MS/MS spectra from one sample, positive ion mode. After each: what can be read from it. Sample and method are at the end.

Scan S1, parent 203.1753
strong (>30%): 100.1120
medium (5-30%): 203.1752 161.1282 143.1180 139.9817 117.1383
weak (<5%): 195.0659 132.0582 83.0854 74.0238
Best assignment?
C10H23N2O2+; most likely C10H22N2O2 as [M+H]+. No structure assigned. RT 301 s.
Ranked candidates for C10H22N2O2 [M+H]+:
- propan-2-yl N-(6-aminohexyl)carbamate, CC(C)OC(=O)NCCCCCCN, p=0.34
- none of these, p=0.66

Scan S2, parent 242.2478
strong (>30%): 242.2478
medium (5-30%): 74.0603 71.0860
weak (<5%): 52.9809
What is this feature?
Main product ions: 74.0603 C3H8NO+, 71.0860 C5H11+. Ion formula C15H32NO+; adduct and structure open. RT 437 s.
Ranked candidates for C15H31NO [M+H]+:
- octapinol, CCCC(CCC)CC1CCN(CCO)CC1, p=0.14
- N-tridecylacetamide, CCCCCCCCCCCCCNC(C)=O, p=0.03
- none of these, p=0.83

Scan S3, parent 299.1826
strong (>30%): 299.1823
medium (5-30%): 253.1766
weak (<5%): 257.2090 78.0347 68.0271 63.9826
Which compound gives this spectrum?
Ion formula C14H28NaO5+; adduct and structure open. Another ion of the same compound would help confirm this. RT 340 s.

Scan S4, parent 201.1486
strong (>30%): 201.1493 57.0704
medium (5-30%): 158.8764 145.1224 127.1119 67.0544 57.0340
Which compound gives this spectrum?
Ion formula C11H21O3+; adduct and structure open. RT 269 s.

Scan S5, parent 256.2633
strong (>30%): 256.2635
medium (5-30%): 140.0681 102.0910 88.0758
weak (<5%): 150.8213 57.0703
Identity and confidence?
C16H34NO+; most likely C16H33NO as [M+H]+. No structure assigned. RT 458 s.
Ranked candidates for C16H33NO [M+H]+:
- 4-Dodecylmorpholine, CCCCCCCCCCCCN1CCOCC1, p=0.40
- Palmitamide, CCCCCCCCCCCCCCCC(N)=O, p=0.12
- none of these, p=0.48

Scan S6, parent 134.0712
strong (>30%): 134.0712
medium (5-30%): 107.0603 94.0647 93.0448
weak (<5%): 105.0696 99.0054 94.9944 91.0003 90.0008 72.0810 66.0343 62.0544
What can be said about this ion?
Ion formula C7H8N3+; adduct and structure open. RT 469 s.

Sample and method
Source given for the study: C57BL/6N
MS platform: Q Exactive
Sample metadata: extract: methanol-water (1:1); material: drinking water; method: C18 reverse phase, positive mode, Q Exactive; time: necropsy; latitude and longitude as deposited: 42.06 N, 87.67 W
Title: ONR Primary - Stool
Tags: sleep, GNPS, ONR, Stool, Metabolomics
